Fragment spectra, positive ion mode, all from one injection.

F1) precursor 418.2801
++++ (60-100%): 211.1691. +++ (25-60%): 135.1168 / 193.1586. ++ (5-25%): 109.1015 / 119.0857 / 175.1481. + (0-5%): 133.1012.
The ion is C21H40NO7+. Eluted at 289 s.
Assigned peaks: 109.1015 C8H13+; 119.0857 C9H11+; 135.1168 C10H15+; 175.1481 C13H19+; 193.1586 C13H21O+; 211.1691 C13H23O2+

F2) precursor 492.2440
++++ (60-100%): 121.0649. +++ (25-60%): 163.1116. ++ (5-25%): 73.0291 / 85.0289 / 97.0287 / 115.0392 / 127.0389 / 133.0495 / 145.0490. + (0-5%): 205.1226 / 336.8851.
C22H38NO11+; most likely C22H34O11 as [M+NH4]+. No structure assigned. Eluted at 290 s.
Assigned peaks: 73.0291 C3H5O2+; 85.0289 C4H5O2+; 97.0287 C5H5O2+; 115.0392 C5H7O3+; 121.0649 C8H9O+; 127.0389 C6H7O3+; 133.0495 C5H9O4+; 145.0490 C6H9O4+; 163.1116 C11H15O+

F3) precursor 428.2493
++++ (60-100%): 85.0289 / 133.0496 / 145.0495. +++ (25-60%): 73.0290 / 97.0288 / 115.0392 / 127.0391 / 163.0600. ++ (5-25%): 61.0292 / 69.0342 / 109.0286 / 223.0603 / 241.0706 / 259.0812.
C18H38NO10+; most likely C18H34O10 as [M+NH4]+. No structure assigned. Eluted at 291 s.
Assigned peaks: 61.0292 C2H5O2+; 69.0342 C4H5O+; 73.0290 C3H5O2+; 85.0289 C4H5O2+; 97.0288 C5H5O2+; 109.0286 C6H5O2+; 115.0392 C5H7O3+; 127.0391 C6H7O3+; 133.0496 C5H9O4+; 145.0495 C6H9O4+; 163.0600 C6H11O5+; 223.0603 C11H11O5+

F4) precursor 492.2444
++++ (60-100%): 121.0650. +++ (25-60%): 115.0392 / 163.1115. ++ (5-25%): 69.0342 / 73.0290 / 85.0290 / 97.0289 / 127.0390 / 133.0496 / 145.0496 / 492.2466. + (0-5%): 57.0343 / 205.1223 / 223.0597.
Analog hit: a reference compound | CC(CCc1ccc(O)cc1)OC1OC(COC2OCC(O)(CO)C2O)C(O)C(O)C1O | [M+NH4]+ | delta +14.0157 | +CH2. (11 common, 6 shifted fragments) Formula C22H34O11, [M+NH4]+. The link is tentative. Eluted at 292 s.
Assigned peaks: 57.0343 C3H5O+; 69.0342 C4H5O+; 73.0290 C3H5O2+; 85.0290 C4H5O2+; 97.0289 C5H5O2+; 115.0392 C5H7O3+; 121.0650 C8H9O+; 127.0390 C6H7O3+; 133.0496 C5H9O4+; 145.0496 C6H9O4+; 163.1115 C11H15O+; 205.1223 C13H17O2+; 492.2466 C22H38NO11+ precursor

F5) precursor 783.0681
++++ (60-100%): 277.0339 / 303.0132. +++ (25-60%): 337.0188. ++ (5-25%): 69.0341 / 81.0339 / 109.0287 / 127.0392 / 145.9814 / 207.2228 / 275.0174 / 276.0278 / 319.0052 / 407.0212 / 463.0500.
The ion is C34H23O22+. Eluted at 297 s.
Assigned peaks: 69.0341 C4H5O+; 81.0339 C5H5O+; 109.0287 C6H5O2+; 127.0392 C6H7O3+; 275.0174 C13H7O7+; 277.0339 C13H9O7+; 337.0188 C14H9O10+; 463.0500 C20H15O13+

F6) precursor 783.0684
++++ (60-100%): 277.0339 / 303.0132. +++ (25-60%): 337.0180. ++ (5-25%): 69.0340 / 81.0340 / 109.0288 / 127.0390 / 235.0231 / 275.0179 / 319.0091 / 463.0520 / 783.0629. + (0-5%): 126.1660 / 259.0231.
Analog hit: Pedunculagin | O=CC1OC(=O)c2cc(O)c(O)c(O)c2-c2c(cc(O)c(O)c2O)C(=O)OC1C1OC(=O)c2cc(O)c(O)c(O)c2-c2c(cc(O)c(O)c2O)C(=O)OCC1O | [M+H]+ | delta -2.0157 | -H2. 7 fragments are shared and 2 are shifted. So [M+H]+ of C34H22O22. The formula is firmer than the structure. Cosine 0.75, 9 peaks. Eluted at 299 s.
Assigned peaks: 69.0340 C4H5O+; 81.0340 C5H5O+; 127.0390 C6H7O3+; 259.0231 C13H7O6+; 275.0179 C13H7O7+; 277.0339 C13H9O7+; 463.0520 C20H15O13+; 783.0629 C34H23O22+ precursor

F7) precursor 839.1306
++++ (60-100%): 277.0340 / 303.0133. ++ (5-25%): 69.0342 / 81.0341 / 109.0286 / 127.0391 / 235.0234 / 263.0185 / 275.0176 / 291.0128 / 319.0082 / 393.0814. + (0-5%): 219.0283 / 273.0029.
The ion is C38H31O22+. Eluted at 300 s.
Assigned peaks: 69.0342 C4H5O+; 81.0341 C5H5O+; 109.0286 C6H5O2+; 127.0391 C6H7O3+; 219.0283 C11H7O5+; 235.0234 C11H7O6+; 263.0185 C12H7O7+; 275.0176 C13H7O7+; 277.0340 C13H9O7+; 291.0128 C13H7O8+; 393.0814 C18H17O10+

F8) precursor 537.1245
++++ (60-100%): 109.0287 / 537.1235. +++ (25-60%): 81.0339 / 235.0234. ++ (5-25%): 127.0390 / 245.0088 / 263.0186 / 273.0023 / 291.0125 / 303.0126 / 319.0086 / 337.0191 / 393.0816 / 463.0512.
Ion formula probably C24H25O14+. Eluted at 301 s.
Assigned peaks: 81.0339 C5H5O+; 109.0287 C6H5O2+; 127.0390 C6H7O3+; 235.0234 C11H7O6+; 263.0186 C12H7O7+; 291.0125 C13H7O8+; 337.0191 C14H9O10+; 393.0816 C18H17O10+ (loss of C6H8O4); 463.0512 C20H15O13+ (loss of C4H10O); 537.1235 C24H25O14+ precursor

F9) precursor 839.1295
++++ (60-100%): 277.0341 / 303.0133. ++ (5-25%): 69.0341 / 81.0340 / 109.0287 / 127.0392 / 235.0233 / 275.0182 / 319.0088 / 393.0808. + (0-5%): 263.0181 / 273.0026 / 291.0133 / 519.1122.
The ion is C38H31O22+. Likely class: Tannins. Eluted at 303 s.
Assigned peaks: 69.0341 C4H5O+; 81.0340 C5H5O+; 109.0287 C6H5O2+; 127.0392 C6H7O3+; 235.0233 C11H7O6+; 263.0181 C12H7O7+; 275.0182 C13H7O7+; 277.0341 C13H9O7+; 291.0133 C13H7O8+; 393.0808 C18H17O10+; 519.1122 C24H23O13+

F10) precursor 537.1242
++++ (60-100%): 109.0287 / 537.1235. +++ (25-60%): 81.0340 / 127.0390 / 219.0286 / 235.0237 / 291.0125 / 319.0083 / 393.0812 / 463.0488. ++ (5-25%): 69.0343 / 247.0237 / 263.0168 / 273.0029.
Ion formula probably C24H25O14+. Eluted at 304 s.
Assigned peaks: 69.0343 C4H5O+; 81.0340 C5H5O+; 109.0287 C6H5O2+; 127.0390 C6H7O3+; 219.0286 C11H7O5+; 235.0237 C11H7O6+; 247.0237 C12H7O6+; 291.0125 C13H7O8+; 393.0812 C18H17O10+ (loss of C6H8O4); 463.0488 C20H15O13+ (loss of C4H10O); 537.1235 C24H25O14+ precursor

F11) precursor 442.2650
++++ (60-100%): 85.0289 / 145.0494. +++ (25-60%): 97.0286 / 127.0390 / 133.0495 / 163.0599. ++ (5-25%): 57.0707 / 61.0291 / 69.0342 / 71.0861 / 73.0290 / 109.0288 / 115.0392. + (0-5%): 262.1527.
CCCCCCCCOC1OC(COC2OCC(O)C(O)C2O)C(O)C(O)C1O or a close isomer (C19H36O10, [M+NH4]+). Likely class: Fatty Acyls. Eluted at 304 s.
Assigned peaks: 57.0707 C4H9+; 61.0291 C2H5O2+; 69.0342 C4H5O+; 71.0861 C5H11+; 73.0290 C3H5O2+; 85.0289 C4H5O2+; 97.0286 C5H5O2+; 109.0288 C6H5O2+; 115.0392 C5H7O3+; 127.0390 C6H7O3+; 133.0495 C5H9O4+; 145.0494 C6H9O4+; 163.0599 C6H11O5+
Structure candidates for C19H36O10 [M+NH4]+, most likely first: 0.15 CCCCCCCCOC1OC(COC2OCC(O)C(O)C2O)C(O)C(O)C1O; 0.85 something else

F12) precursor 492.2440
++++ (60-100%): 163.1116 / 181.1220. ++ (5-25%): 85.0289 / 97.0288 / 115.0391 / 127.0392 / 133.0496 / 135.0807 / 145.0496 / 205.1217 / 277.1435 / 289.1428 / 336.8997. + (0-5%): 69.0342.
C22H38NO11+; most likely C22H34O11 as [M+NH4]+. No structure assigned. Eluted at 305 s.
Assigned peaks: 69.0342 C4H5O+; 85.0289 C4H5O2+; 97.0288 C5H5O2+; 115.0391 C5H7O3+; 127.0392 C6H7O3+; 133.0496 C5H9O4+; 135.0807 C9H11O+; 145.0496 C6H9O4+; 163.1116 C11H15O+; 181.1220 C11H17O2+; 205.1217 C13H17O2+

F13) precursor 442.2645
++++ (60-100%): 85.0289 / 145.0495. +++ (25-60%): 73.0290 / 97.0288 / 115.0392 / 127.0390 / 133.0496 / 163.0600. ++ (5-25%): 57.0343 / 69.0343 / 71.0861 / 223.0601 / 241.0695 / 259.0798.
Neutral formula C19H36O10 ([M+NH4]+); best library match 2-octoxy-6-[[(2S,3R,4S,5R)-3,4,5-trihydroxyoxan-2-yl]oxymethyl]oxane-3,4,5-triol, SMILES CCCCCCCCOC1OC(COC2OCC(O)C(O)C2O)C(O)C(O)C1O. A positional isomer or stereoisomer could give the same spectrum. Eluted at 305 s.
Assigned peaks: 57.0343 C3H5O+; 69.0343 C4H5O+; 73.0290 C3H5O2+; 85.0289 C4H5O2+; 97.0288 C5H5O2+; 115.0392 C5H7O3+; 127.0390 C6H7O3+; 133.0496 C5H9O4+; 145.0495 C6H9O4+; 163.0600 C6H11O5+; 223.0601 C11H11O5+; 241.0695 C11H13O6+

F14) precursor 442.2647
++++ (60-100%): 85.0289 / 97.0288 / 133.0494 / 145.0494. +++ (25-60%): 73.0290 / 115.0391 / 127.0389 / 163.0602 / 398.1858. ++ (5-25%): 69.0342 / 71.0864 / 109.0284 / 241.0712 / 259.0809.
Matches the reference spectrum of 2-octoxy-6-[[(2S,3R,4S,5R)-3,4,5-trihydroxyoxan-2-yl]oxymethyl]oxane-3,4,5-triol. Formula C19H36O10, ion [M+NH4]+, structure CCCCCCCCOC1OC(COC2OCC(O)C(O)C2O)C(O)C(O)C1O. No standard was run, so an isomer is possible. Eluted at 307 s.
Assigned peaks: 69.0342 C4H5O+; 73.0290 C3H5O2+; 85.0289 C4H5O2+; 97.0288 C5H5O2+; 109.0284 C6H5O2+; 115.0391 C5H7O3+; 127.0389 C6H7O3+; 133.0494 C5H9O4+; 145.0494 C6H9O4+; 163.0602 C6H11O5+; 241.0712 C11H13O6+

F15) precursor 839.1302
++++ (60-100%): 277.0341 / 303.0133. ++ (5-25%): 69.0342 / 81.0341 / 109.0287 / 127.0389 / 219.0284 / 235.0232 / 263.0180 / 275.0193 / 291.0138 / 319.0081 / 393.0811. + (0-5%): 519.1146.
The ion is C38H31O22+. Likely class: Tannins. Eluted at 310 s.
Assigned peaks: 69.0342 C4H5O+; 81.0341 C5H5O+; 109.0287 C6H5O2+; 127.0389 C6H7O3+; 219.0284 C11H7O5+; 235.0232 C11H7O6+; 263.0180 C12H7O7+; 275.0193 C13H7O7+; 277.0341 C13H9O7+; 291.0138 C13H7O8+; 393.0811 C18H17O10+; 519.1146 C24H23O13+

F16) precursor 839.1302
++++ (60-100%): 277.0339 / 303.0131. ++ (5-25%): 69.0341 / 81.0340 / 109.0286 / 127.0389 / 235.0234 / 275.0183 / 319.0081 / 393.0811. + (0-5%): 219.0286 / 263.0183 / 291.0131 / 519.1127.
The ion is C38H31O22+. Likely class: Tannins. Eluted at 311 s.
Assigned peaks: 69.0341 C4H5O+; 81.0340 C5H5O+; 109.0286 C6H5O2+; 127.0389 C6H7O3+; 219.0286 C11H7O5+; 235.0234 C11H7O6+; 263.0183 C12H7O7+; 275.0183 C13H7O7+; 277.0339 C13H9O7+; 291.0131 C13H7O8+; 393.0811 C18H17O10+; 519.1127 C24H23O13+

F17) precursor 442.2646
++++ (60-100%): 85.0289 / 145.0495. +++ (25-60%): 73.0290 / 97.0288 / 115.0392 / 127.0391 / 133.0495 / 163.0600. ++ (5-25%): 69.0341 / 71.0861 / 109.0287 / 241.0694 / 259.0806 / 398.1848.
Level 2: 2-octoxy-6-[[(2S,3R,4S,5R)-3,4,5-trihydroxyoxan-2-yl]oxymethyl]oxane-3,4,5-triol | C19H36O10 | [M+NH4]+ | CCCCCCCCOC1OC(COC2OCC(O)C(O)C2O)C(O)C(O)C1O Stereochemistry is not determined. Eluted at 311 s.
Assigned peaks: 69.0341 C4H5O+; 73.0290 C3H5O2+; 85.0289 C4H5O2+; 97.0288 C5H5O2+; 109.0287 C6H5O2+; 115.0392 C5H7O3+; 127.0391 C6H7O3+; 133.0495 C5H9O4+; 145.0495 C6H9O4+; 163.0600 C6H11O5+

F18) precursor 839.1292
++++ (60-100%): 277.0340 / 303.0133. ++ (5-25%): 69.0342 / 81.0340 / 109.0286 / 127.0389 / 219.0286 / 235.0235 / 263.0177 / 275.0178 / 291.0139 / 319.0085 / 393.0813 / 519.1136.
The ion is C38H31O22+. Eluted at 312 s.
Assigned peaks: 69.0342 C4H5O+; 81.0340 C5H5O+; 109.0286 C6H5O2+; 127.0389 C6H7O3+; 219.0286 C11H7O5+; 235.0235 C11H7O6+; 263.0177 C12H7O7+; 275.0178 C13H7O7+; 277.0340 C13H9O7+; 291.0139 C13H7O8+; 393.0813 C18H17O10+; 519.1136 C24H23O13+

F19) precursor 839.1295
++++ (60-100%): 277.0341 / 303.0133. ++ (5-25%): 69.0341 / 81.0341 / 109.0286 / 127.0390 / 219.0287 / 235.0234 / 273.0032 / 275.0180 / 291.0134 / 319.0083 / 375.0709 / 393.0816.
The ion is C38H31O22+. Eluted at 313 s.
Assigned peaks: 69.0341 C4H5O+; 81.0341 C5H5O+; 109.0286 C6H5O2+; 127.0390 C6H7O3+; 219.0287 C11H7O5+; 235.0234 C11H7O6+; 275.0180 C13H7O7+; 277.0341 C13H9O7+; 291.0134 C13H7O8+; 375.0709 C18H15O9+; 393.0816 C18H17O10+

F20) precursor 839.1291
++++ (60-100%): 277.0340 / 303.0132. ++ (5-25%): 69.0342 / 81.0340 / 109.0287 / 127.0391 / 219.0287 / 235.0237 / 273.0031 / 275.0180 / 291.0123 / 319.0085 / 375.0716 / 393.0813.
The ion is C38H31O22+. Eluted at 315 s.
Assigned peaks: 69.0342 C4H5O+; 81.0340 C5H5O+; 109.0287 C6H5O2+; 127.0391 C6H7O3+; 219.0287 C11H7O5+; 235.0237 C11H7O6+; 275.0180 C13H7O7+; 277.0340 C13H9O7+; 291.0123 C13H7O8+; 375.0716 C18H15O9+; 393.0813 C18H17O10+

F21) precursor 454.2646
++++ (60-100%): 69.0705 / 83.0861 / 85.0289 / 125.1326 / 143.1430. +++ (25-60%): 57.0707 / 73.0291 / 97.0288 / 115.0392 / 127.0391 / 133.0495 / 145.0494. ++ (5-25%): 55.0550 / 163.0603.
Level 3: related to the [M+NH4]+ ion of Linalyl beta-vicianoside, C=CC(C)(CCC=C(C)C)OC1OC(COC2OCC(O)C(O)C2O)C(O)C(O)C1O, with -C (-12.0000 Da). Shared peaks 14, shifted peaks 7. Likely C20H36O10, observed as [M+NH4]+. The link is tentative. Eluted at 316 s.
Assigned peaks: 55.0550 C4H7+; 57.0707 C4H9+; 69.0705 C5H9+; 73.0291 C3H5O2+; 83.0861 C6H11+; 85.0289 C4H5O2+; 97.0288 C5H5O2+; 115.0392 C5H7O3+; 125.1326 C9H17+; 127.0391 C6H7O3+; 133.0495 C5H9O4+; 145.0494 C6H9O4+; 163.0603 C6H11O5+

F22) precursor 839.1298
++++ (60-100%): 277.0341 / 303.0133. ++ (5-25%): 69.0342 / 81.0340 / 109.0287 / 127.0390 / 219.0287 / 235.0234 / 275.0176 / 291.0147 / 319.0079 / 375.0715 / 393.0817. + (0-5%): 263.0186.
The ion is C38H31O22+. Eluted at 316 s.
Assigned peaks: 69.0342 C4H5O+; 81.0340 C5H5O+; 109.0287 C6H5O2+; 127.0390 C6H7O3+; 219.0287 C11H7O5+; 235.0234 C11H7O6+; 263.0186 C12H7O7+; 275.0176 C13H7O7+; 277.0341 C13H9O7+; 291.0147 C13H7O8+; 375.0715 C18H15O9+; 393.0817 C18H17O10+

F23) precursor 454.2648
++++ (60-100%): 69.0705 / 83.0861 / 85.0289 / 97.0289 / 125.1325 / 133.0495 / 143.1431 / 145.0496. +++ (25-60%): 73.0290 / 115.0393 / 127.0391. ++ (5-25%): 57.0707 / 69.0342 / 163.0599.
C20H40NO10+; most likely C20H36O10 as [M+NH4]+. No structure assigned. Eluted at 317 s.
Assigned peaks: 57.0707 C4H9+; 69.0342 C4H5O+; 69.0705 C5H9+; 73.0290 C3H5O2+; 83.0861 C6H11+; 85.0289 C4H5O2+; 97.0289 C5H5O2+; 115.0393 C5H7O3+; 125.1325 C9H17+; 127.0391 C6H7O3+; 133.0495 C5H9O4+; 143.1431 C9H19O+; 145.0496 C6H9O4+; 163.0599 C6H11O5+

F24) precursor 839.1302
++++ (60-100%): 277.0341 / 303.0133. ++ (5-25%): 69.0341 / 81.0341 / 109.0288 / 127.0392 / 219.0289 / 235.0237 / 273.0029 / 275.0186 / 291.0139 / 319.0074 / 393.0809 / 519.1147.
The ion is C38H31O22+. Eluted at 317 s.
Assigned peaks: 69.0341 C4H5O+; 81.0341 C5H5O+; 109.0288 C6H5O2+; 127.0392 C6H7O3+; 219.0289 C11H7O5+; 235.0237 C11H7O6+; 275.0186 C13H7O7+; 277.0341 C13H9O7+; 291.0139 C13H7O8+; 393.0809 C18H17O10+; 519.1147 C24H23O13+

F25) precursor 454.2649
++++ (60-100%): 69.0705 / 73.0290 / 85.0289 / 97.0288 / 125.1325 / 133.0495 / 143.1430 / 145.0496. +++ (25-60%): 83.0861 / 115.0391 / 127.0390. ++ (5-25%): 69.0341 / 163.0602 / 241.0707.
C20H40NO10+; most likely C20H36O10 as [M+NH4]+. No structure assigned. Likely class: Fatty Acyls. Eluted at 320 s.
Assigned peaks: 69.0341 C4H5O+; 69.0705 C5H9+; 73.0290 C3H5O2+; 83.0861 C6H11+; 85.0289 C4H5O2+; 97.0288 C5H5O2+; 115.0391 C5H7O3+; 125.1325 C9H17+; 127.0390 C6H7O3+; 133.0495 C5H9O4+; 143.1430 C9H19O+; 145.0496 C6H9O4+; 163.0602 C6H11O5+; 241.0707 C11H13O6+

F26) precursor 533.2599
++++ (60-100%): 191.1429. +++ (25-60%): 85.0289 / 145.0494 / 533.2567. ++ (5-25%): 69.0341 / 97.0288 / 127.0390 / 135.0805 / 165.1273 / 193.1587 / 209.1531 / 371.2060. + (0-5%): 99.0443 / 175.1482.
The ion is C25H41O12+. Eluted at 322 s.
Assigned peaks: 69.0341 C4H5O+; 85.0289 C4H5O2+; 97.0288 C5H5O2+; 99.0443 C5H7O2+; 127.0390 C6H7O3+; 135.0805 C9H11O+; 145.0494 C6H9O4+; 165.1273 C11H17O+; 175.1482 C13H19+; 191.1429 C13H19O+; 193.1587 C13H21O+; 209.1531 C13H21O2+; 371.2060 C19H31O7+ (loss of C6H10O5); 533.2567 C25H41O12+ precursor

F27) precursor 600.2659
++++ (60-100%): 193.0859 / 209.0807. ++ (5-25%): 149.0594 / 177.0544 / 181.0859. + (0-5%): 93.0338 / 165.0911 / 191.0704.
C28H42NO13+; most likely C28H38O13 as [M+NH4]+. No structure assigned. Eluted at 330 s.
Assigned peaks: 149.0594 C9H9O2+; 177.0544 C10H9O3+; 181.0859 C10H13O3+; 193.0859 C11H13O3+; 209.0807 C11H13O4+

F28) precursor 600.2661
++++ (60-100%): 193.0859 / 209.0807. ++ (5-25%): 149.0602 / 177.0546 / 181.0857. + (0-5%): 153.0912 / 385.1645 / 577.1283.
C28H42NO13+; most likely C28H38O13 as [M+NH4]+. No structure assigned. Eluted at 331 s.
Assigned peaks: 149.0602 C9H9O2+; 177.0546 C10H9O3+; 181.0857 C10H13O3+; 193.0859 C11H13O3+; 209.0807 C11H13O4+

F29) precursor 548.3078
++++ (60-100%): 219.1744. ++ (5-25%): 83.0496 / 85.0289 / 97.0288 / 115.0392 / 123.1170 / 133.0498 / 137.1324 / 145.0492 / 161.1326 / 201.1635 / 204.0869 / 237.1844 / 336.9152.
The ion is C26H46NO11+. Eluted at 339 s.
Assigned peaks: 83.0496 C5H7O+; 85.0289 C4H5O2+; 97.0288 C5H5O2+; 115.0392 C5H7O3+; 123.1170 C9H15+; 133.0498 C5H9O4+; 137.1324 C10H17+; 145.0492 C6H9O4+; 161.1326 C12H17+; 201.1635 C15H21+; 204.0869 C8H14NO5+; 219.1744 C15H23O+; 237.1844 C15H25O2+

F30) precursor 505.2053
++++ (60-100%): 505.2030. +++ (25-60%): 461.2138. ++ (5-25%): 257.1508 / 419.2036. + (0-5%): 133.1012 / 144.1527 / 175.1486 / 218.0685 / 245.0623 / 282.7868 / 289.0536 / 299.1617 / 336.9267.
C24H34NaO10+; most likely C24H34O10 as [M+Na]+. No structure assigned. Likely class: Prenol lipids. Eluted at 346 s.
Assigned peaks: 133.1012 C10H13+; 175.1486 C13H19+; 245.0623 C8H14NaO7+; 257.1508 C15H22NaO2+; 289.0536 C9H14NaO9+; 299.1617 C17H24NaO3+; 419.2036 C21H32NaO7+ (loss of C3H2O3); 461.2138 C23H34NaO8+ (loss of CO2); 505.2030 C24H34NaO10+ precursor

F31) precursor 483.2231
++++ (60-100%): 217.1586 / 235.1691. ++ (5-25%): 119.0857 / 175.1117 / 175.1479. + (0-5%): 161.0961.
The ion is C24H35O10+. Eluted at 347 s.
Assigned peaks: 119.0857 C9H11+; 175.1117 C12H15O+; 175.1479 C13H19+; 217.1586 C15H21O+; 235.1691 C15H23O2+

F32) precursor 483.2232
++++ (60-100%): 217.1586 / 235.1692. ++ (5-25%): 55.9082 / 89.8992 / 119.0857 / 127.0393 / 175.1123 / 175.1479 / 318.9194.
The ion is C24H35O10+. Eluted at 348 s.
Assigned peaks: 119.0857 C9H11+; 127.0393 C6H7O3+; 175.1123 C12H15O+; 175.1479 C13H19+; 217.1586 C15H21O+; 235.1692 C15H23O2+

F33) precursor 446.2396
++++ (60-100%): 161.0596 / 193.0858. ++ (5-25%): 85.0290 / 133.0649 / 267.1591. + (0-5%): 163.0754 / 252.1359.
C21H36NO9+; most likely C21H32O9 as [M+NH4]+. No structure assigned. Likely class: Organooxygen compounds. Eluted at 367 s.
Assigned peaks: 85.0290 C4H5O2+; 133.0649 C9H9O+; 161.0596 C10H9O2+; 193.0858 C11H13O3+; 267.1591 C15H23O4+ (loss of C6H13NO5)
Structure candidates for C21H32O9 [M+NH4]+, most likely first: 0.48 CCCCOCC=Cc1cc(OC)c(OC2OC(CO)C(O)C(O)C2O)c(OC)c1; 0.52 something else

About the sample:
Source: Euphorbia
MS platform: Orbitrap Fusion
Material: leaf
Setting: botanical garden, adult live plants
Project: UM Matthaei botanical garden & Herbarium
